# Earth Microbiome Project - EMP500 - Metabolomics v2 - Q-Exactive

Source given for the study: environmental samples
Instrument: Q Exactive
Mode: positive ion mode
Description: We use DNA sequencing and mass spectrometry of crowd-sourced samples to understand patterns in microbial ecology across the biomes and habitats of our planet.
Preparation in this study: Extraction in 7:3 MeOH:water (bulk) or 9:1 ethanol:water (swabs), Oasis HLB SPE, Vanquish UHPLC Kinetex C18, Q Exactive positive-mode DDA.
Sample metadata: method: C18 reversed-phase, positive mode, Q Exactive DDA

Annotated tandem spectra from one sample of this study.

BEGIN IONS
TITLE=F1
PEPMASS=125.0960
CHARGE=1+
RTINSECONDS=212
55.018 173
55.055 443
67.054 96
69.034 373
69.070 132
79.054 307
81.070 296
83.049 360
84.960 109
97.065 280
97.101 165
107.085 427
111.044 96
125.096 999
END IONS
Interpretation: Ion formula C8H13O+; adduct and structure open. Possibly formed in the source.
Peaks:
- 55.018 C3H3O+ (loss of C5H10)
- 55.055 C4H7+ (loss of C4H6O)
- 67.054 C5H7+ (loss of C3H6O)
- 69.034 C4H5O+ (loss of C4H8)
- 69.070 C5H9+ (loss of C3H4O)
- 79.054 C6H7+ (loss of C2H6O)
- 81.070 C6H9+ (loss of C2H4O)
- 83.049 C5H7O+ (loss of C3H6)
- 97.065 C6H9O+ (loss of C2H4)
- 97.101 C7H13+ (loss of CO)
- 107.085 C8H11+ (loss of H2O)
- 125.096 C8H13O+ (precursor)

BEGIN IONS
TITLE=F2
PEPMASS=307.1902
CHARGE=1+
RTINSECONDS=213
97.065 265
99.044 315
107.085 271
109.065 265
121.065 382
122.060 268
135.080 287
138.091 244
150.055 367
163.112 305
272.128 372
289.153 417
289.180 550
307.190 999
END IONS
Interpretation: Ion formula C18H27O4+; adduct and structure open.
Peaks:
- 97.065 C6H9O+
- 99.044 C5H7O2+
- 107.085 C8H11+
- 109.065 C7H9O+
- 121.065 C8H9O+
- 135.080 C9H11O+
- 163.112 C11H15O+
- 289.180 C18H25O3+ (loss of H2O)
- 307.190 C18H27O4+ (precursor)

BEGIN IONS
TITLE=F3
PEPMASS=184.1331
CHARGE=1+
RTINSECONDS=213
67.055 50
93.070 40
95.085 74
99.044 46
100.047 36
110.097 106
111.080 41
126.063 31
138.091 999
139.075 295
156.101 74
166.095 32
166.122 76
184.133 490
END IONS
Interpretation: Ion formula C10H18NO2+; adduct and structure open.
Peaks:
- 67.055 C5H7+
- 93.070 C7H9+ (loss of C3H9NO2)
- 95.085 C7H11+ (loss of C3H7NO2)
- 99.044 C5H7O2+ (loss of C5H11N)
- 110.097 C7H12N+ (loss of C3H6O2)
- 111.080 C7H11O+ (loss of C3H7NO)
- 138.091 C8H12NO+ (loss of C2H6O)
- 139.075 C8H11O2+ (loss of C2H7N)
- 156.101 C8H14NO2+ (loss of C2H4)
- 166.122 C10H16NO+ (loss of H2O)
- 184.133 C10H18NO2+ (precursor)

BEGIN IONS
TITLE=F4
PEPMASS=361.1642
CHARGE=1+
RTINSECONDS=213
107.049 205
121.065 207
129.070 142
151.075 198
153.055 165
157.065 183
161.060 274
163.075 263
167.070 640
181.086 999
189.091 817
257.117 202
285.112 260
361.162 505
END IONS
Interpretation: No annotation.

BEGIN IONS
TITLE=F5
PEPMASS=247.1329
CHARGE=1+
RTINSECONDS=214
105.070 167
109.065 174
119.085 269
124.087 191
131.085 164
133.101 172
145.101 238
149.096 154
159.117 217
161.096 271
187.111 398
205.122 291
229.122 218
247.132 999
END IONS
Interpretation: Ion formula C15H19O3+; adduct and structure open.
Peaks:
- 105.070 C8H9+
- 109.065 C7H9O+
- 119.085 C9H11+
- 131.085 C10H11+
- 149.096 C10H13O+ (loss of C5H6O2)
- 159.117 C12H15+ (loss of C3H4O3)
- 161.096 C11H13O+ (loss of C4H6O2)
- 187.111 C13H15O+ (loss of C2H4O2)
- 205.122 C13H17O2+ (loss of C2H2O)
- 229.122 C15H17O2+ (loss of H2O)
- 247.132 C15H19O3+ (precursor)

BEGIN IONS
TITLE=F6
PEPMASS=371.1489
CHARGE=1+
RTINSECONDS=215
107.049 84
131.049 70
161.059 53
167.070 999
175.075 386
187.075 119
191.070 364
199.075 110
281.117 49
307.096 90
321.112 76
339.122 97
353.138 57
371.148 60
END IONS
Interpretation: Tentative composition C21H23O6+.
Peaks:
- 107.049 C7H7O+
- 131.049 C9H7O+
- 161.059 C10H9O2+
- 167.070 C9H11O3+
- 175.075 C11H11O2+
- 187.075 C12H11O2+
- 191.070 C11H11O3+
- 199.075 C13H11O2+
- 281.117 C18H17O3+ (loss of C3H6O3)
- 307.096 C19H15O4+ (loss of C2H8O2)
- 321.112 C20H17O4+ (loss of CH6O2)
- 339.122 C20H19O5+ (loss of CH4O)
- 353.138 C21H21O5+ (loss of H2O)
- 371.148 C21H23O6+ (precursor)

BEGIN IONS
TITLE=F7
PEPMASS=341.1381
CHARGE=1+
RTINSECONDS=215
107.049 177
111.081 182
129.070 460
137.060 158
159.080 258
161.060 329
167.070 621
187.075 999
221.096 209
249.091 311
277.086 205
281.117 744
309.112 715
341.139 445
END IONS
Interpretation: Ion formula C20H21O5+; adduct and structure open.
Peaks:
- 107.049 C7H7O+
- 111.081 C7H11O+
- 129.070 C10H9+
- 137.060 C8H9O2+
- 159.080 C11H11O+
- 161.060 C10H9O2+
- 167.070 C9H11O3+
- 187.075 C12H11O2+
- 221.096 C16H13O+
- 249.091 C17H13O2+ (loss of C3H8O3)
- 277.086 C18H13O3+ (loss of C2H8O2)
- 281.117 C18H17O3+ (loss of C2H4O2)
- 309.112 C19H17O4+ (loss of CH4O)
- 341.139 C20H21O5+ (precursor)

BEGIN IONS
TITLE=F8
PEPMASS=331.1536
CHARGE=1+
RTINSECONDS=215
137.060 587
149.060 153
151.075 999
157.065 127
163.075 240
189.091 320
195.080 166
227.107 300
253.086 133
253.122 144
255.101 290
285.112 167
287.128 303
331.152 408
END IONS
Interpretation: Ion formula C19H23O5+; adduct and structure open.
Peaks:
- 137.060 C8H9O2+
- 149.060 C9H9O2+
- 151.075 C9H11O2+
- 157.065 C11H9O+
- 163.075 C10H11O2+
- 189.091 C12H13O2+
- 195.080 C14H11O+
- 227.107 C15H15O2+
- 253.086 C16H13O3+ (loss of C3H10O2)
- 253.122 C17H17O2+ (loss of C2H6O3)
- 255.101 C16H15O3+ (loss of C3H8O2)
- 285.112 C17H17O4+ (loss of C2H6O)
- 287.128 C17H19O4+ (loss of C2H4O)
- 331.152 C19H23O5+ (precursor)
